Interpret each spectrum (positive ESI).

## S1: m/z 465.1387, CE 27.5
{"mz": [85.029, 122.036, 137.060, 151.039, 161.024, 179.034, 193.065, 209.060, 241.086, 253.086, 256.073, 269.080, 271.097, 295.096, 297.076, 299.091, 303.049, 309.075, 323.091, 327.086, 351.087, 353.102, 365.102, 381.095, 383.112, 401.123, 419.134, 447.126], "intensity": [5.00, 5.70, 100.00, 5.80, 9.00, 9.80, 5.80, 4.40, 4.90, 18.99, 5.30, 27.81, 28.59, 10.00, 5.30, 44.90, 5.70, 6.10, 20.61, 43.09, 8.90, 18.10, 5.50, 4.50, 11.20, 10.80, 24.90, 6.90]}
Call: Ion formula C22H25O11+; adduct and structure open.

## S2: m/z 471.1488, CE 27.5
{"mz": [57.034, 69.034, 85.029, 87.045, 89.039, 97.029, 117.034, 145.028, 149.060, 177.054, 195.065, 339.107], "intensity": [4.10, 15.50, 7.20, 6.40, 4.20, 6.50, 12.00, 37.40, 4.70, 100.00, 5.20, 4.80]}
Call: Ion formula C21H27O12+; adduct and structure open. Likely class: Cinnamic acids and derivatives.

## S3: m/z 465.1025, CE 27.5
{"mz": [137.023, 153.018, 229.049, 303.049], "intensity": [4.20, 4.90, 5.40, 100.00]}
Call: Ion formula C21H21O12+; adduct and structure open. Likely class: Flavonoids.

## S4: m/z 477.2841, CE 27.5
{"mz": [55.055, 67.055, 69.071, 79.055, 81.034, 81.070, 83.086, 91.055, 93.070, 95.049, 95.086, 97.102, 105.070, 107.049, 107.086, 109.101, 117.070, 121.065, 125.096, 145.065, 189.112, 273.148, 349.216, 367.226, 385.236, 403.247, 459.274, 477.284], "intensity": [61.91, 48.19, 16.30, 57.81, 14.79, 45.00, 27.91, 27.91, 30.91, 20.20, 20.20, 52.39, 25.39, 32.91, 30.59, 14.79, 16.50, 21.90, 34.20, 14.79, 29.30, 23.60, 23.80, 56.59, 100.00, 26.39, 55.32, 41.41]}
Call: Ion formula C27H41O7+; adduct and structure open.

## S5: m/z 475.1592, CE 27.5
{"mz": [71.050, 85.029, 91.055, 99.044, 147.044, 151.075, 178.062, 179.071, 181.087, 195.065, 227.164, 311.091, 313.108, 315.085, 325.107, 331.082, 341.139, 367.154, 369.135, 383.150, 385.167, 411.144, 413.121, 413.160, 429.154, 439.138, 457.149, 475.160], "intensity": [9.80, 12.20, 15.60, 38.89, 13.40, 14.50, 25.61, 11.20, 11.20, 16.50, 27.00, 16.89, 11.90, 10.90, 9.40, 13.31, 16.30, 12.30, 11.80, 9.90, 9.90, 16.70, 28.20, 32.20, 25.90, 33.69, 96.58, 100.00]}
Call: Ion formula C24H27O10+; adduct and structure open.
Chance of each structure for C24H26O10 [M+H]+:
- COc1cc(C=C2C(=O)OC(c3cc(OC)c(OC)c(OC)c3)C2C(=O)O)cc(OC)c1OC 7%
- COc1cc(C=C(C(=O)O)C(=Cc2cc(OC)c(OC)c(OC)c2)C(=O)O)cc(OC)c1OC 5%
- something else 88%

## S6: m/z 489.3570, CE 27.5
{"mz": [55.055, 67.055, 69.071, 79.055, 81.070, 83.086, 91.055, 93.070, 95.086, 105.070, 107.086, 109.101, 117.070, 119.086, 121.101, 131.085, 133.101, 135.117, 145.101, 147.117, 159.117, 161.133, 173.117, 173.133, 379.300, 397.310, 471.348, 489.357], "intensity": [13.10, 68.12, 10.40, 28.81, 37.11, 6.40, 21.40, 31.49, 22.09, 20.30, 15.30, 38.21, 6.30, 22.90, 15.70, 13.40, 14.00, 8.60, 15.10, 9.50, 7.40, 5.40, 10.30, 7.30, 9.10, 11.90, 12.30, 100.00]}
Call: Ion formula C30H49O5+; adduct and structure open.

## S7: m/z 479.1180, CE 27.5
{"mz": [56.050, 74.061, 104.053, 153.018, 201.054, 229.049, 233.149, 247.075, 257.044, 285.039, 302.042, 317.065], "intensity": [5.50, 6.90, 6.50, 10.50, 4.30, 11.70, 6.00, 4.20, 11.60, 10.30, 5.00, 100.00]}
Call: C22H22O12, [M+H]+: Isorhamnetin-3-O-glucoside or an isomer (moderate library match). COc1cc(-c2oc3cc(O)cc(O)c3c(=O)c2OC2OC(CO)C(O)C(O)C2O)ccc1O. Belongs to Flavonoids. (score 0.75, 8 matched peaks).

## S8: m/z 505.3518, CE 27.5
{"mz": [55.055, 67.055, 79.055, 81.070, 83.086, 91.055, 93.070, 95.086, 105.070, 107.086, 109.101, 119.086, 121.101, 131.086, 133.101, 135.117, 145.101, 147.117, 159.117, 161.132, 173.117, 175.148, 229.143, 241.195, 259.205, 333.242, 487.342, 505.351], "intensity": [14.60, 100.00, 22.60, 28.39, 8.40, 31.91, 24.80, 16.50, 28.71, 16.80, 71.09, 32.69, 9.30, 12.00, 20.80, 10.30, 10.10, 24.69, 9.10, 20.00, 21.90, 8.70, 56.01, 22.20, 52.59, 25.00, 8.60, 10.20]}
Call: Ion formula C30H49O6+; adduct and structure open.

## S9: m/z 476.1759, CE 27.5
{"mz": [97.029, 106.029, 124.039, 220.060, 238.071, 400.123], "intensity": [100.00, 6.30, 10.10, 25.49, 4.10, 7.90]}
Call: Ion formula C20H30NO12+; adduct and structure open.

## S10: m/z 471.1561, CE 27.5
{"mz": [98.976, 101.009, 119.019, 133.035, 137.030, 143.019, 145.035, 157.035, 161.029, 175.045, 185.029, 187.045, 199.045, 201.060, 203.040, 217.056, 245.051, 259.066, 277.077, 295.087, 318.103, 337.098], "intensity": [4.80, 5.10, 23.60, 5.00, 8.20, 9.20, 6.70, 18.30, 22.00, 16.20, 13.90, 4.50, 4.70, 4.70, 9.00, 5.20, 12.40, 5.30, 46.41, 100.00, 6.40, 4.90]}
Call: No confident match or formula.

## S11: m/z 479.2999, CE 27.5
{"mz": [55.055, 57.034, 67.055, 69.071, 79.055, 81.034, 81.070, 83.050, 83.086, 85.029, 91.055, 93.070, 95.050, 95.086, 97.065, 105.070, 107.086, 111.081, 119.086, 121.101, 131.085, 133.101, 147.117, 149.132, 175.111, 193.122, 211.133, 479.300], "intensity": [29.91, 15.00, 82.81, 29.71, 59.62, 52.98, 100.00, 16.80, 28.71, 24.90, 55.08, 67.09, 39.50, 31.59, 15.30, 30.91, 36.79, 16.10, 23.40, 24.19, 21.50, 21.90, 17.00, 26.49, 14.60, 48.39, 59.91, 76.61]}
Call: Ion formula C27H43O7+; adduct and structure open.

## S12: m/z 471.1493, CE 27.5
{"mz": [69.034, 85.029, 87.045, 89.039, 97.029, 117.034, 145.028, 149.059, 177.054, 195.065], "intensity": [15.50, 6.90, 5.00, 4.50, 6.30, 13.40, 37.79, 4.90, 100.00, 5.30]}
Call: Ion formula C21H27O12+; adduct and structure open. Likely class: Cinnamic acids and derivatives.

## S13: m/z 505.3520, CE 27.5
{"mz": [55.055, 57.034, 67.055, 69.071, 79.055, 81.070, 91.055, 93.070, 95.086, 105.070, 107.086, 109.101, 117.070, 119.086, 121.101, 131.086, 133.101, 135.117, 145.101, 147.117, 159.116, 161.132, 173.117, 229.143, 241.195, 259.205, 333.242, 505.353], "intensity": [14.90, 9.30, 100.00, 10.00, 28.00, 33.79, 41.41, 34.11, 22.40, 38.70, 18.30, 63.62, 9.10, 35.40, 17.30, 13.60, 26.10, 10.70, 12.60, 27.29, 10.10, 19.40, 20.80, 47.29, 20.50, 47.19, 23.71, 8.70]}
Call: Ion formula C30H49O6+; adduct and structure open.

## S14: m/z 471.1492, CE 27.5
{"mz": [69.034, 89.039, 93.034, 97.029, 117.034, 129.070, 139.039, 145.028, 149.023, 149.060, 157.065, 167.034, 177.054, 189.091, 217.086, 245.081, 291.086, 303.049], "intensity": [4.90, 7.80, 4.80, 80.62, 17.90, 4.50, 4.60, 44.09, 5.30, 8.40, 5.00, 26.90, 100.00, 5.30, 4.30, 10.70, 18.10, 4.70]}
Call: Ion formula C21H27O12+; adduct and structure open. Likely class: Cinnamic acids and derivatives.

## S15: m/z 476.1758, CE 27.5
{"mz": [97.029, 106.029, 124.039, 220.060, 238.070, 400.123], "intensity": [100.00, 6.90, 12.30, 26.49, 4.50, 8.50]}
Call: Ion formula C20H30NO12+; adduct and structure open.

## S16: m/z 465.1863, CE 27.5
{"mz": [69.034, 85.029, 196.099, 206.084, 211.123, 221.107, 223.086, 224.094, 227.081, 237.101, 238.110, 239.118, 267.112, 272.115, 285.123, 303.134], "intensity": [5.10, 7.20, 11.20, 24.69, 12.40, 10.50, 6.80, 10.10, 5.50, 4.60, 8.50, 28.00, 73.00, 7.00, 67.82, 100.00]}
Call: Likely formula C22H28N2O9 ([M+H]+, ion C22H29N2O9+).

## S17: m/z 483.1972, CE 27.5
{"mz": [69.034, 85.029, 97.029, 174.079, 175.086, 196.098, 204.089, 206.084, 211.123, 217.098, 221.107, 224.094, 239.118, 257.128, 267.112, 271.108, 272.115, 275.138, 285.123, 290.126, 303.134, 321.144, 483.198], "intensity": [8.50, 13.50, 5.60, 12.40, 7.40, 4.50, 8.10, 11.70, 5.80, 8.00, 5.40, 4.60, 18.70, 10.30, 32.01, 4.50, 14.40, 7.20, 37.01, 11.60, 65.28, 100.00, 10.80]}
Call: Likely formula C22H30N2O10 ([M+H]+, ion C22H31N2O10+).

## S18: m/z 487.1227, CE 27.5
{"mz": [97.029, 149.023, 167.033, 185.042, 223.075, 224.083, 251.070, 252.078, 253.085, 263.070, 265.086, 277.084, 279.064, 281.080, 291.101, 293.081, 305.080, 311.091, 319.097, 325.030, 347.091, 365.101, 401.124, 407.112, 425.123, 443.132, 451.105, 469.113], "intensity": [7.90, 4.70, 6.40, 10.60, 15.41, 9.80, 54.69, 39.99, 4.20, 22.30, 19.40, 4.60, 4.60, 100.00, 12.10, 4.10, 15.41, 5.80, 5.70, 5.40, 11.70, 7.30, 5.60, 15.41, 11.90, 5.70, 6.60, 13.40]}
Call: Ion formula C24H23O11+; adduct and structure open.

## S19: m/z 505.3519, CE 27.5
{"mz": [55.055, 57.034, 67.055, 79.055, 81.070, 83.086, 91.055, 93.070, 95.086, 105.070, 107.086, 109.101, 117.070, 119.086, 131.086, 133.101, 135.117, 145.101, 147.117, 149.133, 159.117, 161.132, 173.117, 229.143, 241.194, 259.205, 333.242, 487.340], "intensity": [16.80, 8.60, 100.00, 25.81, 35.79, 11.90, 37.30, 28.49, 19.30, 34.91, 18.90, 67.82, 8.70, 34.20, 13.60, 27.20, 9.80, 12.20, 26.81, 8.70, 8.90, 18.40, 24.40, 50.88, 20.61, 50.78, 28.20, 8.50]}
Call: Ion formula C30H49O6+; adduct and structure open.

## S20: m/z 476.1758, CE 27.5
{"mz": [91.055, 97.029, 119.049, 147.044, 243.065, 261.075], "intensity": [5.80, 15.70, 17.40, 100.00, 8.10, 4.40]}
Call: Likely formula C20H26O12 ([M+NH4]+, ion C20H30NO12+). Likely class: Cinnamic acids and derivatives.
Chance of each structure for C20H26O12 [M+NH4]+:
- O=C(C=Cc1ccc(O)cc1)OCC1(O)COC(OCC2OC(O)C(O)C(O)C2O)C1O (in silico) 10%
- O=C(O)CC(OC1OC(COC(=O)C=Cc2ccc(O)cc2)C(O)C(O)C1O)C(O)CO 7%
- something else 83%
